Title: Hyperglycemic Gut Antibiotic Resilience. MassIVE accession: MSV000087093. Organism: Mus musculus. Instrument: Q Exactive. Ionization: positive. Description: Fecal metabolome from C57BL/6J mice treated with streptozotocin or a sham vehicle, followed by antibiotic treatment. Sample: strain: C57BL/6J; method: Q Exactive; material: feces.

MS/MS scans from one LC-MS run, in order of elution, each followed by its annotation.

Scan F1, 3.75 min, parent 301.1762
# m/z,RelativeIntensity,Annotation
56.050,4,
67.054,4,
70.065,6,C4H8N+
82.065,4,
84.081,100,C5H10N+
86.096,4,
110.097,4,
126.091,16,C7H12NO+
128.070,6,C6H10NO2+
130.086,9,C6H12NO2+
136.076,4,C8H10NO+
150.128,7,C10H16N+
166.123,3,
168.102,10,C9H14NO2+
178.122,4,C11H16NO+
184.042,5,
195.149,29,C11H19N2O+
196.097,5,C10H14NO3+
196.169,11,C12H22NO+
213.160,31,C11H21N2O2+ (C3H4O3 lost)
255.170,30,C13H23N2O3+ (CH2O2 lost)
259.165,8,C12H23N2O4+ (C2H2O lost)
273.144,5,C12H21N2O5+ (C2H4 lost)
283.165,12,C14H23N2O4+ (H2O lost)
301.175,11,C14H25N2O5+ (precursor)
Best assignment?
Ion C14H25N2O5+, likely [M+H]+ of C14H24N2O5; structure open. Class: Carboxylic acids and derivatives. (p = 0.89).
Ranked candidates for C14H24N2O5 [M+H]+: CC(=O)NC(CCCCNC1(C(=O)O)CCCC1)C(=O)O (in silico): 0.13; CC(=O)CCCC(=O)NCCCCC(NC(C)=O)C(=O)O (in silico): 0.07; something else: 0.80

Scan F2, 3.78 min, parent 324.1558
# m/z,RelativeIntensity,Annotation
84.081,44,C5H10N+
111.055,3,
123.055,4,C6H7N2O+
135.055,4,
149.071,7,C8H9N2O+
161.107,4,
177.102,100,C10H13N2O+
204.114,6,C11H14N3O+
205.097,9,C11H13N2O2+
222.123,9,C11H16N3O2+
223.108,3,
246.123,3,
292.129,36,C14H18N3O4+ (CH4O lost)
310.139,75,C14H20N3O5+ (CH2 lost)
324.155,34,C15H22N3O5+ (precursor)
Which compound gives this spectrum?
Ion formula probably C15H22N3O5+. (p = 0.81)

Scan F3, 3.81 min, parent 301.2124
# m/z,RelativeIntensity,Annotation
56.050,3,
67.054,4,C5H7+
70.065,4,
82.065,4,
84.081,100,C5H10N+
126.091,11,C7H12NO+
128.070,5,C6H10NO2+
130.086,19,C6H12NO2+
142.086,3,
150.128,4,
195.149,12,C11H19N2O+
196.169,43,C12H22NO+
213.160,14,C11H21N2O2+ (C4H8O2 lost)
241.191,8,C13H25N2O2+ (C2H4O2 lost)
255.170,15,C13H23N2O3+ (C2H6O lost)
259.167,4,
259.201,5,C13H27N2O3+ (C2H2O lost)
283.164,4,
301.211,77,C15H29N2O4+ (precursor)
Which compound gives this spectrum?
Ion C15H29N2O4+, likely [M+H]+ of C15H28N2O4; structure open. Class: Carboxylic acids and derivatives. (p = 0.88).
Ranked candidates for C15H28N2O4 [M+H]+: CCCCCCC(=O)NCCCCC(NC(C)=O)C(=O)O (in silico): 0.18; CCCCCCC(=O)NC(CCCCNC(C)=O)C(=O)O (in silico): 0.04; something else: 0.78

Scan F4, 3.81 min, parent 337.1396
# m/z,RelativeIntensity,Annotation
56.050,4,C3H6N+
67.054,7,C5H7+
82.065,8,C5H8N+
84.081,83,C5H10N+
85.065,6,C5H9O+
86.096,7,C5H12N+
110.060,10,C6H8NO+
124.075,4,C7H10NO+
126.091,8,C7H12NO+
128.071,6,C6H10NO2+
130.086,21,C6H12NO2+
138.055,5,C7H8NO2+
154.086,5,C8H12NO2+
166.049,4,C8H8NO3+
176.107,6,C11H14NO+
178.123,8,C11H16NO+
180.102,5,C10H14NO2+
204.102,13,C12H14NO2+
206.118,5,C12H16NO2+
232.096,6,C13H14NO3+
249.123,9,C13H17N2O3+ (C3H4O3 lost)
250.107,6,C13H16NO4+ (C3H5NO2 lost)
255.081,10,
281.150,15,C14H21N2O4+ (C2O2 lost)
291.134,5,C15H19N2O4+ (CH2O2 lost)
295.129,47,C14H19N2O5+ (C2H2O lost)
309.144,6,C15H21N2O5+ (CO lost)
337.139,100,C16H21N2O6+ (precursor)
Best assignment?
Ion formula C16H21N2O6+; adduct and structure open. Class: Carboxylic acids and derivatives. (p = 0.99)

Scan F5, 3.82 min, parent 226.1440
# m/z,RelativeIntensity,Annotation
55.054,4,C4H7+
67.054,25,C5H7+
69.070,13,C5H9+
76.039,32,
81.070,26,C6H9+
83.049,4,C5H7O+
95.049,4,C6H7O+
95.085,4,C7H11+
107.085,7,C8H11+
109.065,3,C7H9O+
109.101,100,C8H13+
112.076,3,C6H10NO+
123.117,28,C9H15+
124.076,4,C7H10NO+
126.054,4,C6H8NO2+
133.101,4,C10H13+ (C2H7NO3 lost)
151.112,9,C10H15O+ (C2H5NO2 lost)
158.081,6,C7H12NO3+ (C5H8 lost)
170.081,5,C8H12NO3+ (C4H8 lost)
180.101,6,C10H14NO2+ (C2H6O lost)
180.138,11,C11H18NO+ (CH2O2 lost)
208.134,3,C12H18NO2+ (H2O lost)
226.142,20,C12H20NO3+ (precursor)
Identity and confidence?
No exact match. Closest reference: 3-hydroxy-4-decenoic acid, CCCCCC=CC(O)CC(=O)O ([M+H-H2O]+ 169.1223), shifted by +57.0215 (+C2H3NO). Ion formula C12H20NO3+. Treat the relationship as a lead only.

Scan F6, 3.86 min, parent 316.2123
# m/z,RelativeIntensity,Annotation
57.034,4,
60.081,8,C3H10N+
67.054,14,C5H7+
70.065,3,
81.070,6,C6H9+
84.081,7,C5H10N+
85.028,37,C4H5O2+
86.096,8,C5H12N+
109.101,100,C8H13+
137.096,7,C9H13O+
144.102,4,C7H14NO2+
146.060,3,
155.106,9,C9H15O2+
257.138,3,
316.211,67,C16H30NO5+ (precursor)
Annotation?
Ion formula C16H30NO5+; adduct and structure open. Class: Fatty Acyls. (p = 1.00)

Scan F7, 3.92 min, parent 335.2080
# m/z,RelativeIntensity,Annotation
60.056,5,
70.065,6,C4H8N+
71.049,3,C4H7O+
72.056,27,
73.063,4,
84.081,18,C5H10N+
91.054,7,C7H7+
105.070,4,C8H9+
117.070,13,C9H9+
128.062,5,C10H8+•
128.070,4,C6H10NO2+
131.086,3,C10H11+
143.085,11,C11H11+
145.101,4,C11H13+
159.091,3,C10H11N2+
160.112,13,C11H14N+
174.115,3,C11H14N2+•
185.107,5,C12H13N2+
187.123,5,C12H15N2+
189.091,6,C12H13O2+
191.142,4,C11H17N3+•
202.134,7,C12H16N3+
206.117,5,C12H16NO2+
220.144,4,C12H18N3O+
229.145,7,C13H17N4+
255.064,4,
318.179,4,
335.206,100,C17H27N4O3+ (precursor)
Best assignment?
Ion C17H27N4O3+, likely [M+H]+ of C17H26N4O3; structure open. (p = 0.74)

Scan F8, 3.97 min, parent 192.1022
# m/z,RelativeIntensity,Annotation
80.049,6,C5H6N+
91.054,5,C7H7+
106.065,4,
118.065,9,C8H8N+ (C3H6O2 lost)
128.049,4,
129.070,3,
131.073,10,C9H9N+•
132.044,4,C8H6NO+ (C3H8O lost)
132.081,4,
133.088,6,
134.096,61,C9H12N+ (C2H2O2 lost)
138.054,3,
144.080,4,
146.060,93,C9H8NO+ (C2H6O lost)
146.096,91,C10H12N+ (CH2O2 lost)
163.099,6,
164.107,6,C10H14NO+ (CO lost)
174.055,6,
174.091,17,C11H12NO+ (H2O lost)
192.102,100,C11H14NO2+ (precursor)
Annotation?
Ion formula C11H14NO2+; adduct and structure open. (p = 0.98)
